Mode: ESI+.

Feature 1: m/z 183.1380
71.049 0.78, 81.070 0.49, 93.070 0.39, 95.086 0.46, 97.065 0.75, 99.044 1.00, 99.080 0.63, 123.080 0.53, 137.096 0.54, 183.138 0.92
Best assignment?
Composition C11H19O2+; not identified further. RT = 2.2 min.
Annotated peaks: m/z 183.138 C11H19O2+ precursor; m/z 137.096 C9H13O+ loss of C2H6O; m/z 123.080 C8H11O+ loss of C3H8O; m/z 99.080 C6H11O+ loss of C5H8O; m/z 99.044 C5H7O2+ loss of C6H12; m/z 97.065 C6H9O+ loss of C5H10O; m/z 95.086 C7H11+ loss of C4H8O2; m/z 93.070 C7H9+ loss of C4H10O2; m/z 81.070 C6H9+; m/z 71.049 C4H7O+

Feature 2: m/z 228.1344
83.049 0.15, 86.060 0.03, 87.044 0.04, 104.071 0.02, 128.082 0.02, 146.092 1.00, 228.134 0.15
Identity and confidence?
Composition C10H18N3O3+; not identified further. RT = 2.2 min.
Annotated peaks: m/z 228.134 C10H18N3O3+ precursor; m/z 146.092 C5H12N3O2+ loss of C5H6O; m/z 87.044 C4H7O2+; m/z 83.049 C5H7O+

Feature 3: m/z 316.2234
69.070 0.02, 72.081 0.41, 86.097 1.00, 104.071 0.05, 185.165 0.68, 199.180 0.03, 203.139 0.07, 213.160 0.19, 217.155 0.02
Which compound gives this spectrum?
Ion C15H30N3O4+, likely [M+H]+ of C15H29N3O4; structure open. RT = 2.3 min.
Annotated peaks: m/z 213.160 C11H21N2O2+; m/z 203.139 C9H19N2O3+; m/z 185.165 C10H21N2O+; m/z 104.071 C4H10NO2+; m/z 86.097 C5H12N+; m/z 72.081 C4H10N+

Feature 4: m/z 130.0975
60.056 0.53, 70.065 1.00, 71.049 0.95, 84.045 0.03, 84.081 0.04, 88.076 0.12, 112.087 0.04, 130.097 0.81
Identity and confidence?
Ion C5H12N3O+, likely [M+H]+ of C5H11N3O; structure open. RT = 2.3 min.
Chance of each structure for C5H11N3O [M+H]+: 4-guanidinobutanal, N=C(N)NCCCC=O (0.15); 2-hydroxypyrrolidine-1-carboximidamide, N=C(N)N1CCCC1O (0.15); other (0.70)
Annotated peaks: m/z 130.097 C5H12N3O+ precursor; m/z 88.076 C4H10NO+ loss of CH2N2; m/z 71.049 C4H7O+ loss of CH5N3; m/z 70.065 C4H8N+ loss of CH4N2O

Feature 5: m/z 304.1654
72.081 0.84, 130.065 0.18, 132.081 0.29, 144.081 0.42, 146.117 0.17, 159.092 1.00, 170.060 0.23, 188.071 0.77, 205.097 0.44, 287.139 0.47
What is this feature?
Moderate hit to Val-trp, CC(C)C(N)C(=O)NC(Cc1c[nH]c2ccccc12)C(=O)O; C16H21N3O3 as [M+H]+. The formula is firmer than the structure. RT = 2.4 min.
Annotated peaks: m/z 287.139 C16H19N2O3+ loss of NH3; m/z 205.097 C11H13N2O2+ loss of C5H9NO; m/z 188.071 C11H10NO2+; m/z 170.060 C11H8NO+; m/z 159.092 C10H11N2+; m/z 144.081 C10H10N+; m/z 132.081 C9H10N+; m/z 130.065 C9H8N+; m/z 72.081 C4H10N+

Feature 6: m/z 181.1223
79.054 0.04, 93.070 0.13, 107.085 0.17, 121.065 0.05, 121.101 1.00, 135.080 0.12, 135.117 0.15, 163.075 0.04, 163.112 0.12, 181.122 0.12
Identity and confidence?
Ion C11H17O2+, likely [M+H]+ of C11H16O2; structure open. RT = 2.4 min.
Annotated peaks: m/z 181.122 C11H17O2+ precursor; m/z 163.112 C11H15O+ loss of H2O; m/z 135.080 C9H11O+ loss of C2H6O; m/z 121.065 C8H9O+ loss of C3H8O; m/z 107.085 C8H11+ loss of C3H6O2; m/z 93.070 C7H9+ loss of C4H8O2; m/z 79.054 C6H7+

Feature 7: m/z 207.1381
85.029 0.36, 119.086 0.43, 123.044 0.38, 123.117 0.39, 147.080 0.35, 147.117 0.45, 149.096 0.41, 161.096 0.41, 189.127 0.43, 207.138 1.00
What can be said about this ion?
Composition C13H19O2+; not identified further. RT = 2.4 min.
Annotated peaks: m/z 207.138 C13H19O2+ precursor; m/z 189.127 C13H17O+ loss of H2O; m/z 161.096 C11H13O+ loss of C2H6O; m/z 149.096 C10H13O+ loss of C3H6O; m/z 147.117 C11H15+ loss of C2H4O2; m/z 147.080 C10H11O+ loss of C3H8O; m/z 123.117 C9H15+ loss of C4H4O2; m/z 123.044 C7H7O2+ loss of C6H12; m/z 119.086 C9H11+ loss of C4H8O2; m/z 85.029 C4H5O2+

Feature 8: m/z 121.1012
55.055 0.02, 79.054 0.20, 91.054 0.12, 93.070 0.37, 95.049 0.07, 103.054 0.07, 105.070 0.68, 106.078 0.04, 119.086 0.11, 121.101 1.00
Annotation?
Composition C9H13+; not identified further. RT = 2.4 min.
Annotated peaks: m/z 105.070 C8H9+ loss of CH4; m/z 93.070 C7H9+ loss of C2H4; m/z 91.054 C7H7+ loss of C2H6; m/z 79.054 C6H7+ loss of C3H6

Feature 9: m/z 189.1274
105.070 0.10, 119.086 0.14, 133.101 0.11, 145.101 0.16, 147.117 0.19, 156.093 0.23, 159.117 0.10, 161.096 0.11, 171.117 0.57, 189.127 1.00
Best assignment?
Composition C13H17O+; not identified further. May be an in-source fragment of scan 7. RT = 2.4 min.
Annotated peaks: m/z 189.127 C13H17O+ precursor; m/z 171.117 C13H15+ loss of H2O; m/z 161.096 C11H13O+ loss of C2H4; m/z 159.117 C12H15+ loss of CH2O; m/z 156.093 C12H12+•; m/z 147.117 C11H15+ loss of C2H2O; m/z 145.101 C11H13+ loss of C2H4O; m/z 119.086 C9H11+ loss of C4H6O; m/z 105.070 C8H9+ loss of C5H8O

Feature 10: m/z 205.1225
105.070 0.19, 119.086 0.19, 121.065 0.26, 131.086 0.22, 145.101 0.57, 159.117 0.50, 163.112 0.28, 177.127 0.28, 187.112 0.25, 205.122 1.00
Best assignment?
Composition C13H17O2+; not identified further. RT = 2.5 min.
Annotated peaks: m/z 205.122 C13H17O2+ precursor; m/z 187.112 C13H15O+ loss of H2O; m/z 177.127 C12H17O+ loss of CO; m/z 163.112 C11H15O+ loss of C2H2O; m/z 159.117 C12H15+ loss of CH2O2; m/z 145.101 C11H13+ loss of C2H4O2; m/z 131.086 C10H11+ loss of C3H6O2; m/z 121.065 C8H9O+ loss of C5H8O; m/z 119.086 C9H11+ loss of C4H6O2; m/z 105.070 C8H9+

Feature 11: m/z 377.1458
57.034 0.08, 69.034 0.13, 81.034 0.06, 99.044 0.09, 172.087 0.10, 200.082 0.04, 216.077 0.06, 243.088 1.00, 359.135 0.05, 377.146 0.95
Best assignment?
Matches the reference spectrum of Riboflavin. Formula C17H20N4O6, ion [M+H]+, structure C(C(O)C(O)C(O)CO)n1c2nc(=O)[nH]c(=O)c-2nc2cc(C)c(C)cc21. RT = 2.5 min.
Annotated peaks: m/z 377.146 C17H21N4O6+ precursor; m/z 359.135 C17H19N4O5+ loss of H2O; m/z 243.088 C12H11N4O2+ (piece *n1c2nc(=O)[nH]c(=O)c-2nc2cc(C)c(C)cc21); m/z 216.077 C11H10N3O2+; m/z 200.082 C11H10N3O+; m/z 172.087 C10H10N3+; m/z 99.044 C5H7O2+; m/z 81.034 C5H5O+; m/z 69.034 C4H5O+; m/z 57.034 C3H5O+

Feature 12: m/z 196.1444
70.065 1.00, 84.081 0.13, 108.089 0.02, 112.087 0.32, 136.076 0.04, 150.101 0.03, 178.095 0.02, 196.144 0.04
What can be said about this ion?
Composition C10H18N3O+; not identified further. RT = 2.6 min.
Annotated peaks: m/z 196.144 C10H18N3O+ precursor; m/z 112.087 C5H10N3+ loss of C5H8O; m/z 84.081 C5H10N+; m/z 70.065 C4H8N+

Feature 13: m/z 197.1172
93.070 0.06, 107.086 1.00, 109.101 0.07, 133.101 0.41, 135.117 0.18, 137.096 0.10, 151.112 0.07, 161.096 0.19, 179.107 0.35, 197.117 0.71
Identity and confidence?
Neutral formula C11H16O3 ([M+H]+); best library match Loliolide, SMILES CC1(C)CC(O)CC2(C)OC(=O)C=C12. No standard was run, so an isomer is possible. RT = 2.6 min.
Annotated peaks: m/z 197.117 C11H17O3+ precursor; m/z 179.107 C11H15O2+ loss of H2O; m/z 161.096 C11H13O+ loss of 2 H2O; m/z 151.112 C10H15O+ loss of CH2O2; m/z 137.096 C9H13O+ loss of C2H4O2; m/z 109.101 C8H13+ loss of C3H4O3; m/z 107.086 C8H11+ loss of C3H6O3; m/z 93.070 C7H9+

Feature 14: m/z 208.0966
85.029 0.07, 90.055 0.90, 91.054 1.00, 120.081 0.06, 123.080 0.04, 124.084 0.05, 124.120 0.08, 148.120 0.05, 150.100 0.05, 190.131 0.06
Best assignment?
Ion C11H14NO3+, likely [M+H]+ of C11H13NO3; structure open. RT = 2.7 min.
Chance of each structure for C11H13NO3 [M+H]+: phenylacetylalanine, CC(NC(=O)Cc1ccccc1)C(=O)O (0.35); other (0.65)
Annotated peaks: m/z 120.081 C8H10N+ loss of C3H4O3; m/z 91.054 C7H7+; m/z 90.055 C3H8NO2+; m/z 85.029 C4H5O2+

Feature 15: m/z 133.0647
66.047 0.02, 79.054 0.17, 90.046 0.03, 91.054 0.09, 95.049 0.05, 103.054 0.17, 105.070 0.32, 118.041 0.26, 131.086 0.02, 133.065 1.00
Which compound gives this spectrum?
Composition C9H9O+; not identified further. Possibly formed in the source. RT = 2.7 min.
Annotated peaks: m/z 133.065 C9H9O+ precursor; m/z 118.041 C8H6O+•; m/z 105.070 C8H9+ loss of CO; m/z 103.054 C8H7+ loss of CH2O; m/z 95.049 C6H7O+ loss of C3H2; m/z 91.054 C7H7+ loss of C2H2O; m/z 79.054 C6H7+ loss of C3H2O

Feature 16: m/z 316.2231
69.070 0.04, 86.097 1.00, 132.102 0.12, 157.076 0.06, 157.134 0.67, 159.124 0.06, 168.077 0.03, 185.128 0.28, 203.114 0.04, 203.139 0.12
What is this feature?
Ion C15H30N3O4+, likely [M+H]+ of C15H29N3O4; structure open. RT = 2.7 min.
Chance of each structure for C15H29N3O4 [M+H]+: Ala-Ile-Ile, CCC(C)C(NC(=O)C(NC(=O)C(C)N)C(C)CC)C(=O)O (0.08); Ala-Ile-Leu, CCC(C)C(NC(=O)C(C)N)C(=O)NC(CC(C)C)C(=O)O (0.06); Ala-Leu-Ile, CCC(C)C(NC(=O)C(CC(C)C)NC(=O)C(C)N)C(=O)O (0.05); Ala-Leu-Leu, CC(C)CC(NC(=O)C(CC(C)C)NC(=O)C(C)N)C(=O)O (0.03); other (0.78)
Annotated peaks: m/z 203.139 C9H19N2O3+; m/z 185.128 C9H17N2O2+; m/z 157.134 C8H17N2O+; m/z 157.076 C10H9N2+; m/z 132.102 C6H14NO2+; m/z 86.097 C5H12N+

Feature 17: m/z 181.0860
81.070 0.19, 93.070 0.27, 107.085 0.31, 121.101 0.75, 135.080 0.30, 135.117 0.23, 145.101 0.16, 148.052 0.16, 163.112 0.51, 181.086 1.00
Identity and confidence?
Composition C10H13O3+; not identified further. RT = 2.7 min.
Annotated peaks: m/z 181.086 C10H13O3+ precursor; m/z 148.052 C9H8O2+•; m/z 135.080 C9H11O+ loss of CH2O2; m/z 107.085 C8H11+ loss of C2H2O3; m/z 93.070 C7H9+ loss of C3H4O3; m/z 81.070 C6H9+

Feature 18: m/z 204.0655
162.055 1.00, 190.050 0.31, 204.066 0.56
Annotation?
Ion C11H10NO3+, likely [M+H]+ of C11H9NO3; structure open. RT = 2.7 min.
Annotated peaks: m/z 204.066 C11H10NO3+ precursor; m/z 190.050 C10H8NO3+ loss of CH2; m/z 162.055 C9H8NO2+ loss of C2H2O

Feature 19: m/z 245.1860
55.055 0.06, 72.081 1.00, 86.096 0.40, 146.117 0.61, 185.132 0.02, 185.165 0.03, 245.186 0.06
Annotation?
Ion C12H25N2O3+, likely [M+H]+ of C12H24N2O3; structure open. RT = 2.7 min.
Annotated peaks: m/z 245.186 C12H25N2O3+ precursor; m/z 146.117 C7H16NO2+ loss of C5H9NO; m/z 86.096 C5H12N+; m/z 72.081 C4H10N+; m/z 55.055 C4H7+

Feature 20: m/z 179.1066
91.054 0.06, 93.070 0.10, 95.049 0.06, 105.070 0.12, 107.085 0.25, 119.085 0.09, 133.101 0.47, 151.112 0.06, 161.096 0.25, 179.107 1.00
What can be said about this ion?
Composition C11H15O2+; not identified further. RT = 2.8 min.
Annotated peaks: m/z 179.107 C11H15O2+ precursor; m/z 161.096 C11H13O+ loss of H2O; m/z 151.112 C10H15O+ loss of CO; m/z 119.085 C9H11+ loss of C2H4O2; m/z 107.085 C8H11+ loss of C3H4O2; m/z 105.070 C8H9+ loss of C3H6O2; m/z 95.049 C6H7O+ loss of C5H8O; m/z 93.070 C7H9+ loss of C4H6O2; m/z 91.054 C7H7+ loss of C4H8O2

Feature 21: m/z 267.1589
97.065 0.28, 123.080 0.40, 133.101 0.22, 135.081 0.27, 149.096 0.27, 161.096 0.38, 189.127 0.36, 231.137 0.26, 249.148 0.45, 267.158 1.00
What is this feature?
Precursor ion composition C15H23O4+; no structure assigned. RT = 2.8 min.
Annotated peaks: m/z 267.158 C15H23O4+ precursor; m/z 249.148 C15H21O3+ loss of H2O; m/z 231.137 C15H19O2+ loss of 2 H2O; m/z 189.127 C13H17O+ loss of C2H6O3; m/z 161.096 C11H13O+; m/z 149.096 C10H13O+; m/z 135.081 C9H11O+; m/z 123.080 C8H11O+; m/z 97.065 C6H9O+

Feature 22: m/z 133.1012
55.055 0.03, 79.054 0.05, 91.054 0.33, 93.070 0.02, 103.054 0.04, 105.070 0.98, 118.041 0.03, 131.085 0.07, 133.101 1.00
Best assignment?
Composition C10H13+; not identified further. RT = 2.8 min.
Annotated peaks: m/z 105.070 C8H9+ loss of C2H4; m/z 91.054 C7H7+ loss of C3H6; m/z 79.054 C6H7+ loss of C4H6

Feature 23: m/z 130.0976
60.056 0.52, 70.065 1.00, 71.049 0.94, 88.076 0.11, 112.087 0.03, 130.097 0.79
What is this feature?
Ion C5H12N3O+, likely [M+H]+ of C5H11N3O; structure open. RT = 2.8 min.
Chance of each structure for C5H11N3O [M+H]+: 4-guanidinobutanal, N=C(N)NCCCC=O (0.15); 2-hydroxypyrrolidine-1-carboximidamide, N=C(N)N1CCCC1O (0.15); other (0.70)
Annotated peaks: m/z 130.097 C5H12N3O+ precursor; m/z 88.076 C4H10NO+ loss of CH2N2; m/z 71.049 C4H7O+ loss of CH5N3; m/z 70.065 C4H8N+ loss of CH4N2O

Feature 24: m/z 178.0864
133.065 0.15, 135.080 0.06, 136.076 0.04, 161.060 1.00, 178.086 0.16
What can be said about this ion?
Composition C10H12NO2+; not identified further. RT = 2.8 min.
Annotated peaks: m/z 178.086 C10H12NO2+ precursor; m/z 161.060 C10H9O2+ loss of NH3; m/z 136.076 C8H10NO+ loss of C2H2O; m/z 135.080 C9H11O+ loss of HNCO; m/z 133.065 C9H9O+ loss of CH3NO

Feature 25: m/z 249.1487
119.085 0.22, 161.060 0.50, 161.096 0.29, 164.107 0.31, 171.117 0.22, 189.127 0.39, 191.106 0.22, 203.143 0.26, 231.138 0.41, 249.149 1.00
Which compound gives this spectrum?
Composition C15H21O3+; not identified further. RT = 2.8 min.
Annotated peaks: m/z 249.149 C15H21O3+ precursor; m/z 231.138 C15H19O2+ loss of H2O; m/z 203.143 C14H19O+ loss of CH2O2; m/z 191.106 C12H15O2+ loss of C3H6O; m/z 189.127 C13H17O+ loss of C2H4O2; m/z 171.117 C13H15+ loss of C2H6O3; m/z 161.096 C11H13O+ loss of C4H8O2; m/z 161.060 C10H9O2+ loss of C5H12O; m/z 119.085 C9H11+

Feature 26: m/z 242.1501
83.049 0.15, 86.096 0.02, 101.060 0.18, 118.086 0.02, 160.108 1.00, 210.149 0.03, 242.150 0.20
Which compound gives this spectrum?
Best ion formula, uncertain: C11H20N3O3+. This ion alone may not settle the call. RT = 2.9 min.
Annotated peaks: m/z 242.150 C11H20N3O3+ precursor; m/z 160.108 C6H14N3O2+ loss of C5H6O; m/z 101.060 C5H9O2+; m/z 83.049 C5H7O+

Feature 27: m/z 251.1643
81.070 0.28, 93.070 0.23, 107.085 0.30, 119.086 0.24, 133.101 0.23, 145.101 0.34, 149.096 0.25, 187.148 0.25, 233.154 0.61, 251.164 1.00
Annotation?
Ion C15H23O3+, likely [M+H]+ of C15H22O3; structure open. RT = 2.9 min.
Annotated peaks: m/z 251.164 C15H23O3+ precursor; m/z 233.154 C15H21O2+ loss of H2O; m/z 187.148 C14H19+ loss of CH2O2 + H2O; m/z 149.096 C10H13O+; m/z 145.101 C11H13+; m/z 119.086 C9H11+; m/z 107.085 C8H11+; m/z 93.070 C7H9+; m/z 81.070 C6H9+

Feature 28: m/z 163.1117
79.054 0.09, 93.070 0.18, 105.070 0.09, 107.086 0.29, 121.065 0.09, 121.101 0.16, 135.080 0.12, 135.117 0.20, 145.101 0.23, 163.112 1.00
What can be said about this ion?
Composition C11H15O+; not identified further. RT = 2.9 min.
Annotated peaks: m/z 163.112 C11H15O+ precursor; m/z 145.101 C11H13+ loss of H2O; m/z 135.080 C9H11O+ loss of C2H4; m/z 121.065 C8H9O+ loss of C3H6; m/z 107.086 C8H11+ loss of C3H4O; m/z 105.070 C8H9+ loss of C3H6O; m/z 93.070 C7H9+ loss of C4H6O; m/z 79.054 C6H7+ loss of C5H8O

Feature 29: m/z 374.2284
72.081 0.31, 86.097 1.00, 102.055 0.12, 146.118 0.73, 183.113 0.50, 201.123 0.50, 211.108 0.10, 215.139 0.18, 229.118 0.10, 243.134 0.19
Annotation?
Ion C17H32N3O6+, likely [M+H]+ of C17H31N3O6; structure open. Likely class: Polypeptides. RT = 2.9 min.
Annotated peaks: m/z 243.134 C11H19N2O4+; m/z 229.118 C10H17N2O4+; m/z 215.139 C10H19N2O3+; m/z 211.108 C10H15N2O3+; m/z 201.123 C9H17N2O3+; m/z 183.113 C9H15N2O2+; m/z 146.118 C7H16NO2+; m/z 102.055 C4H8NO2+; m/z 86.097 C5H12N+; m/z 72.081 C4H10N+

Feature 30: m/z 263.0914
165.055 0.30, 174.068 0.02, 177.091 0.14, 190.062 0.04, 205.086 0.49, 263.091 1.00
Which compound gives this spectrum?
Composition C14H15O5+; not identified further. RT = 2.9 min.
Chance of each structure for C14H14O5 [M+H]+: 6-(3,4-dimethoxyphenyl)-4-methoxypyran-2-one, COc1cc(-c2ccc(OC)c(OC)c2)oc(=O)c1 (0.15); 6-(3,4-dimethoxyphenyl)-4-hydroxy-3-methylpyran-2-one, COc1ccc(-c2cc(O)c(C)c(=O)o2)cc1OC (0.05); other (0.80)
Annotated peaks: m/z 263.091 C14H15O5+ precursor; m/z 205.086 C12H13O3+ loss of C2H2O2; m/z 177.091 C11H13O2+ loss of C3H2O3; m/z 165.055 C9H9O3+ loss of C5H6O2

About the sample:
Source given for the study: environmental samples
Acquired on: Q Exactive
Method: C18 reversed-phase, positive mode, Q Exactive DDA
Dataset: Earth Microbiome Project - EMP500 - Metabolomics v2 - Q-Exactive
